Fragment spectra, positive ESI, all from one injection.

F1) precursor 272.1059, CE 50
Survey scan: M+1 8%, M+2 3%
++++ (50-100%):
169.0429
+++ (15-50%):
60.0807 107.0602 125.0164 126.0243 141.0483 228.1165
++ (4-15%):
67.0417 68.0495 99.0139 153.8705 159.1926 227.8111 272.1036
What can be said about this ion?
Composition C11H18N3O3S+; not identified further. (p = 1.00). Eluted at 414 s.
Annotated peaks: m/z 272.1036 C11H18N3O3S+ (precursor); m/z 228.1165 C10H18N3OS+ (CO2 lost); m/z 169.0429 C7H9N2OS+; m/z 141.0483 C6H9N2S+; m/z 126.0243 C5H6N2S+•; m/z 125.0164 C5H5N2S+; m/z 107.0602 C6H7N2+; m/z 68.0495 C4H6N+; m/z 60.0807 C3H10N+

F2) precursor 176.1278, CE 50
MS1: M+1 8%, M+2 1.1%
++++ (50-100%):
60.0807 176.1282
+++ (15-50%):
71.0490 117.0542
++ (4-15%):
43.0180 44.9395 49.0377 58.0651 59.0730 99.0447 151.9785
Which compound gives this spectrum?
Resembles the [M]+ spectrum of 5-Aminovaleric acid betaine (C[N+](C)(C)CCCCC(=O)O, m/z 160.1332); the precursor differs by +O. Ion formula C8H18NO3+. Reads as an extra oxygen (hydroxylated or oxidized form). Treat the relationship as a lead only. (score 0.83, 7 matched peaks). Eluted at 414 s.
Annotated peaks: m/z 176.1282 C8H18NO3+ (precursor); m/z 117.0542 C5H9O3+ (C3H9N lost); m/z 99.0447 C5H7O2+ (C3H11NO lost); m/z 71.0490 C4H7O+; m/z 60.0807 C3H10N+; m/z 58.0651 C3H8N+; m/z 43.0180 C2H3O+

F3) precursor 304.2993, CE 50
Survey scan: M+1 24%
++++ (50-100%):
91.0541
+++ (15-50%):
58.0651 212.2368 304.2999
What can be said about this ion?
[M]+ of C21H38N: Benzododecinium, CCCCCCCCCCCC[N+](C)(C)Cc1ccccc1, or an isomer much like it. (p = 0.97). Eluted at 414 s.
Candidates for C21H38N [M]+, with the chance of each: Benzododecinium, CCCCCCCCCCCC[N+](C)(C)Cc1ccccc1, p=0.97; none of these, p=0.03
Annotated peaks: m/z 304.2999 C21H38N+ (precursor); m/z 212.2368 C14H30N+ (C7H8 lost); m/z 91.0541 C7H7+; m/z 58.0651 C3H8N+

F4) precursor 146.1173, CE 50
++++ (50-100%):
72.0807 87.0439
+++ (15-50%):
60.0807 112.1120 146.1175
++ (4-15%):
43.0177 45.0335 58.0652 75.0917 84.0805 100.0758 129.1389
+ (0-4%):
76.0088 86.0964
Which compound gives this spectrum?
Composition C7H16NO2+; not identified further. (p = 1.00). Eluted at 414 s.
Candidates for C7H16NO2 [M]+, with the chance of each: 1-carboxypropan-2-yl(trimethyl)azanium, CC(CC(=O)O)[N+](C)(C)C, p=0.26; 2-carboxypropyl(trimethyl)azanium, CC(C[N+](C)(C)C)C(=O)O, p=0.05; Deoxycarnitine, C[N+](C)(C)CCCC(=O)O, p=0.05; (2-hydroxy-3-oxobutyl)-trimethylazanium, CC(=O)C(O)C[N+](C)(C)C, p=0.04; 1-acetyloxyethyl(trimethyl)azanium, CC(=O)OC(C)[N+](C)(C)C, p=0.04; none of these, p=0.56
Annotated peaks: m/z 146.1175 C7H16NO2+ (precursor); m/z 100.0758 C5H10NO+ (C2H6O lost); m/z 87.0439 C4H7O2+ (C3H9N lost); m/z 84.0805 C5H10N+ (C2H6O2 lost); m/z 72.0807 C4H10N+ (C3H6O2 lost); m/z 60.0807 C3H10N+ (C4H6O2 lost); m/z 58.0652 C3H8N+ (C4H8O2 lost); m/z 45.0335 C2H5O+; m/z 43.0177 C2H3O+

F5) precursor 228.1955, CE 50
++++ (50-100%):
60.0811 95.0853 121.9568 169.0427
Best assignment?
Composition C13H26NO2+; not identified further. (p = 0.98). Eluted at 414 s.
Annotated peaks: m/z 95.0853 C7H11+; m/z 60.0811 C3H10N+

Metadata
Organism: Homo sapiens (uninfected)
Mass spectrometer: Thermo Orbitrap Exploris 240
Material: red blood cells
Health: uninfected
Time: 12 h
Treatment: vehicle (DMSO)
Sample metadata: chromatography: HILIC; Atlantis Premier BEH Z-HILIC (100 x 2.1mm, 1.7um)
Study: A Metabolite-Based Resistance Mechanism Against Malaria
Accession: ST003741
